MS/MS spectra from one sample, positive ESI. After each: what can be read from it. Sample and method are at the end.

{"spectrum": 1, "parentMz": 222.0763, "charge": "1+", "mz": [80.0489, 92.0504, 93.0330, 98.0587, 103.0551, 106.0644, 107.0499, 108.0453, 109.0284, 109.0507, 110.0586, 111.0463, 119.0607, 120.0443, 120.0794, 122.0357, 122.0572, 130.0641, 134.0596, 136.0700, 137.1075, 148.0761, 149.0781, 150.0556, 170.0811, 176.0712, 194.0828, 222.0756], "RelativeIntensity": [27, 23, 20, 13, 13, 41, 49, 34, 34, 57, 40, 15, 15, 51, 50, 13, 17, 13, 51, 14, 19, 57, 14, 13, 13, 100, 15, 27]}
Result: Composition C11H12NO4+; not identified further. RT = 2.9 min.
Peaks:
  80.0489: C5H6N+
  92.0504: C6H6N+
  93.0330: C6H5O+
  98.0587: C5H8NO+
  103.0551: C8H7+
  106.0644: C7H8N+
  107.0499: C7H7O+
  108.0453: C6H6NO+
  109.0284: C6H5O2+
  120.0443: C7H6NO+
  122.0357: C7H6O2+•
  130.0641: C9H8N+
  134.0596: C8H8NO+
  148.0761: C9H10NO+
  150.0556: C8H8NO2+
  176.0712: C10H10NO2+
  222.0756: C11H12NO4+ precursor

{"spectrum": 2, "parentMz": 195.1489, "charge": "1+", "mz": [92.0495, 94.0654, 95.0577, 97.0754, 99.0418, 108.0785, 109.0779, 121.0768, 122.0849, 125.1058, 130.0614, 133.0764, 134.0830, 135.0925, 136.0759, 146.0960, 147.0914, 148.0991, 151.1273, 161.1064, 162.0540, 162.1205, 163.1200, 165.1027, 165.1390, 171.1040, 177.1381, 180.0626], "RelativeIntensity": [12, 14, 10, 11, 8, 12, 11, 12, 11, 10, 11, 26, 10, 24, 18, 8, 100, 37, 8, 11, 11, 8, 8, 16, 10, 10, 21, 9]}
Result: Tentative composition C11H19N2O+. RT = 3.0 min.
Peaks:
  92.0495: C6H6N+
  94.0654: C6H8N+
  97.0754: C5H9N2+
  121.0768: C7H9N2+
  122.0849: C7H10N2+•
  133.0764: C8H9N2+
  134.0830: C8H10N2+•
  135.0925: C8H11N2+
  136.0759: C8H10NO+
  146.0960: C10H12N+
  147.0914: C9H11N2+
  148.0991: C9H12N2+•
  161.1064: C10H13N2+
  165.1027: C9H13N2O+
  165.1390: C10H17N2+
  177.1381: C11H17N2+

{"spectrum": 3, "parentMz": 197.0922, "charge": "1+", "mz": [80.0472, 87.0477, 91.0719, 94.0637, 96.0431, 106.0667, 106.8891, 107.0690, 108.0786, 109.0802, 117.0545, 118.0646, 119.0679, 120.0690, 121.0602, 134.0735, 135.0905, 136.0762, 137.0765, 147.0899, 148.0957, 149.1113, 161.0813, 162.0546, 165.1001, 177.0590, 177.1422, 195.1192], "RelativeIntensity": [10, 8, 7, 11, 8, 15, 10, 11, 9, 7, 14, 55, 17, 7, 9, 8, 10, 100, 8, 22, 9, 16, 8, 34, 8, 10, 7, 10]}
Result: Composition C9H13N2O3+; not identified further. RT = 3.1 min.
Peaks:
  96.0431: C5H6NO+
  117.0545: C5H9O3+
  118.0646: C8H8N+
  121.0602: C3H9N2O3+
  135.0905: C8H11N2+
  136.0762: C8H10NO+
  162.0546: C9H8NO2+

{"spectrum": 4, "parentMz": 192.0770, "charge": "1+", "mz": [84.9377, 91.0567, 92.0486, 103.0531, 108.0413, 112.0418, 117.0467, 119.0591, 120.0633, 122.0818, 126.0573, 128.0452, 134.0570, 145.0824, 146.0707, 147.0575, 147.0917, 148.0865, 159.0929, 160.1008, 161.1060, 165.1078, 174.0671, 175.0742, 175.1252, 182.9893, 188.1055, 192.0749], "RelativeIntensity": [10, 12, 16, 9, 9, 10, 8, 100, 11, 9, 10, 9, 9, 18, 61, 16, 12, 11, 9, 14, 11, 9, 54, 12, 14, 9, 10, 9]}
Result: Likely formula C9H9N3O2 ([M+H]+, ion C9H10N3O2+). RT = 3.1 min.
Peaks:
  92.0486: C6H6N+
  103.0531: C8H7+
  119.0591: C7H7N2+
  128.0452: C4H6N3O2+
  146.0707: C8H8N3+
  148.0865: C8H10N3+
  174.0671: C9H8N3O+
  175.0742: C9H9N3O+•
  192.0749: C9H10N3O2+ precursor

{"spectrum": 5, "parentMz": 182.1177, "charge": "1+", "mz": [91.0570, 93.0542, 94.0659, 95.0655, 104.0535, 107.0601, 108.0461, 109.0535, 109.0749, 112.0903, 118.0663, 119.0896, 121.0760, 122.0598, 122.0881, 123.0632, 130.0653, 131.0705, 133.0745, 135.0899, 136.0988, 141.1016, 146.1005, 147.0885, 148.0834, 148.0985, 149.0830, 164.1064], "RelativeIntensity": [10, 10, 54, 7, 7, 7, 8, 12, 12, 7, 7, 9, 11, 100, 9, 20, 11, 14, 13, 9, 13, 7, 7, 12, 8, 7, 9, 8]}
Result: Likely formula C10H15NO2 ([M+H]+, ion C10H16NO2+). RT = 3.1 min.
Peaks:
  94.0659: C6H8N+
  122.0598: C7H8NO+
  130.0653: C9H8N+
  164.1064: C10H14NO+

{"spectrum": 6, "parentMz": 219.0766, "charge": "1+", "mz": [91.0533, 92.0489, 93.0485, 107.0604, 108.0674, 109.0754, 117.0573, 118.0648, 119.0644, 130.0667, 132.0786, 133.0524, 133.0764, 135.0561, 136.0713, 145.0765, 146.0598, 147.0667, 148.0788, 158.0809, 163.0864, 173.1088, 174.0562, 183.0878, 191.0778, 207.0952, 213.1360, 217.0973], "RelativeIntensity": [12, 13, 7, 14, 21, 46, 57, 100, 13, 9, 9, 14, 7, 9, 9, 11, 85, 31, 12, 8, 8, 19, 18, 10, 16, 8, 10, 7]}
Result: Likely formula C11H10N2O3 ([M+H]+, ion C11H11N2O3+). RT = 3.2 min.
Peaks:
  91.0533: C7H7+
  92.0489: C6H6N+
  107.0604: C6H7N2+
  108.0674: C6H8N2+•
  117.0573: C8H7N+•
  118.0648: C8H8N+
  133.0524: C8H7NO+•
  133.0764: C8H9N2+
  135.0561: C7H7N2O+
  145.0765: C9H9N2+
  146.0598: C9H8NO+
  147.0667: C9H9NO+•
  163.0864: C9H11N2O+
  174.0562: C10H8NO2+

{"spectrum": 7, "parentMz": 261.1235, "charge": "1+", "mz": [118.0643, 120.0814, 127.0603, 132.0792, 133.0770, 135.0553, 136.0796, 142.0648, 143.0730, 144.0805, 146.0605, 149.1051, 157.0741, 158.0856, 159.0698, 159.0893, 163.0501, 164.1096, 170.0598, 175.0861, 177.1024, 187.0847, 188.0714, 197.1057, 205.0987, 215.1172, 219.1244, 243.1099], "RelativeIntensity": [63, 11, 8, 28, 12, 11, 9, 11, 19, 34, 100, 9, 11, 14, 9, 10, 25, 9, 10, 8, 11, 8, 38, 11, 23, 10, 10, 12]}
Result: Composition C14H17N2O3+; not identified further. RT = 3.3 min.
Peaks:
  118.0643: C8H8N+
  120.0814: C8H10N+
  133.0770: C8H9N2+
  135.0553: C7H7N2O+
  142.0648: C10H8N+
  143.0730: C10H9N+•
  144.0805: C10H10N+
  146.0605: C9H8NO+
  163.0501: C8H7N2O2+
  170.0598: C11H8NO+
  175.0861: C10H11N2O+
  177.1024: C10H13N2O+
  188.0714: C11H10NO2+
  197.1057: C13H13N2+
  215.1172: C13H15N2O+
  219.1244: C13H17NO2+•

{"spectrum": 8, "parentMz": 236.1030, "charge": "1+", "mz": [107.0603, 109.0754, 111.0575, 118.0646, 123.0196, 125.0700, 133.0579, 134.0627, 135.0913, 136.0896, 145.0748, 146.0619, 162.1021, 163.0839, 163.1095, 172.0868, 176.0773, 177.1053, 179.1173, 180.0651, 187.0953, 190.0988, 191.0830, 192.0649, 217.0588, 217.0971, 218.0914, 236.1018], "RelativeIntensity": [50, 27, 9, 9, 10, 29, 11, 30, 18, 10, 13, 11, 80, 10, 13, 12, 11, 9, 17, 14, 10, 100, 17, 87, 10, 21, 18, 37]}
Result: Likely formula C11H13N3O3 ([M+H]+, ion C11H14N3O3+). RT = 3.4 min.
Peaks:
  107.0603: C6H7N2+
  109.0754: C6H9N2+
  118.0646: C8H8N+
  123.0196: C5H3N2O2+
  125.0700: C6H9N2O+
  135.0913: C8H11N2+
  145.0748: C9H9N2+
  162.1021: C9H12N3+
  163.1095: C9H13N3+•
  172.0868: C10H10N3+
  180.0651: C9H10NO3+
  190.0988: C10H12N3O+
  192.0649: C10H10NO3+
  218.0914: C11H12N3O2+
  236.1018: C11H14N3O3+ precursor

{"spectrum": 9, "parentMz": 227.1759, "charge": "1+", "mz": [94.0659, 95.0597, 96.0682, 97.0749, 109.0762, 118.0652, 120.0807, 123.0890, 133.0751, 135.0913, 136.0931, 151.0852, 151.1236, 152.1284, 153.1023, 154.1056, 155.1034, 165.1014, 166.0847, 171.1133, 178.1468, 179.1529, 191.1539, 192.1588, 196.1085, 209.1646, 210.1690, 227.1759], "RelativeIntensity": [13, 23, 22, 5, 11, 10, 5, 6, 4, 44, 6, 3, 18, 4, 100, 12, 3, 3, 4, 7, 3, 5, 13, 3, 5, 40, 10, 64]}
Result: Composition C12H23N2O2+; not identified further. Class: Azoles. RT = 3.5 min.
Peaks:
  94.0659: C6H8N+
  95.0597: C5H7N2+
  97.0749: C5H9N2+
  109.0762: C6H9N2+
  118.0652: C8H8N+
  120.0807: C8H10N+
  151.1236: C9H15N2+
  153.1023: C8H13N2O+
  171.1133: C8H15N2O2+
  179.1529: C11H19N2+
  191.1539: C12H19N2+
  209.1646: C12H21N2O+
  227.1759: C12H23N2O2+ precursor

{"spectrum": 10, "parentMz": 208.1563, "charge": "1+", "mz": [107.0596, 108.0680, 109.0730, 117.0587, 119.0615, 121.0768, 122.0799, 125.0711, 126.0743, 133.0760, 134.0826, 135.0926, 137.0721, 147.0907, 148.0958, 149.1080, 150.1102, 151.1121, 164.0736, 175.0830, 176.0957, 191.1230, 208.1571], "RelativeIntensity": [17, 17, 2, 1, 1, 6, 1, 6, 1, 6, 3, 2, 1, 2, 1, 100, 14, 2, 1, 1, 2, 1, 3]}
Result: Likely formula C10H17N5 ([M+H]+, ion C10H18N5+). RT = 3.5 min.
Peaks:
  107.0596: C6H7N2+
  108.0680: C6H8N2+•
  121.0768: C7H9N2+
  133.0760: C8H9N2+
  149.1080: C9H13N2+
  208.1571: C10H18N5+ precursor

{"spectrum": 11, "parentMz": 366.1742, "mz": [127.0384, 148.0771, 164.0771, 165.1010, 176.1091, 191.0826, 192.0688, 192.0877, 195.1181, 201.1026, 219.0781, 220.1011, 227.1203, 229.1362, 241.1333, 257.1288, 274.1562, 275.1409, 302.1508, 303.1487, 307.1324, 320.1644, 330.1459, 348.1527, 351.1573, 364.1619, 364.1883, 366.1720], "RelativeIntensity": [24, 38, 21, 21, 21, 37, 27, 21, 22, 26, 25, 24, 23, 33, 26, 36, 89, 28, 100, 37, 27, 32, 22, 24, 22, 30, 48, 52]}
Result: No annotation. RT = 3.7 min

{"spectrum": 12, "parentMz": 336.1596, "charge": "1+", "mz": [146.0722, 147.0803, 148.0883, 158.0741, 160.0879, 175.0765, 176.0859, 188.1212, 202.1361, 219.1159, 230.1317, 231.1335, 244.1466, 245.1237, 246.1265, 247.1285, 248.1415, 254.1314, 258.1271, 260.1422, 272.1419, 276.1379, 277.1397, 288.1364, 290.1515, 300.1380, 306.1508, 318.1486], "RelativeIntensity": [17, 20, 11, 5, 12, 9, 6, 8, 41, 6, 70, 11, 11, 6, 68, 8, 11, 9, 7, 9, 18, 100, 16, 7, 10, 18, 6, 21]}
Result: C21H22NO3+ fits the precursor and fragments; [M+H]+ of C21H21NO3. Structure not assigned. RT = 4.0 min.
Peaks:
  146.0722: C10H10O+•
  147.0803: C10H11O+
  148.0883: C10H12O+•
  160.0879: C11H12O+•
  175.0765: C11H11O2+
  202.1361: C14H18O+•
  219.1159: C17H15+
  230.1317: C15H18O2+•
  246.1265: C18H16N+
  248.1415: C18H18N+
  258.1271: C19H16N+
  260.1422: C19H18N+
  272.1419: C20H18N+
  276.1379: C19H18NO+
  288.1364: C20H18NO+
  290.1515: C20H20NO+
  300.1380: C21H18NO+
  306.1508: C20H20NO2+
  318.1486: C21H20NO2+

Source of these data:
Source: Solanum tuberosum
Mass spectrometer: maXis Impact
Study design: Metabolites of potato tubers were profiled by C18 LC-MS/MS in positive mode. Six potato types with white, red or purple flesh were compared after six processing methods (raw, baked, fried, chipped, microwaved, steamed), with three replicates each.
Sample metadata: method: C18 reversed-phase, positive polarity, maXis Impact; material: potato tuber; flesh color: Red; strain: All Red; treatment: Chips
Data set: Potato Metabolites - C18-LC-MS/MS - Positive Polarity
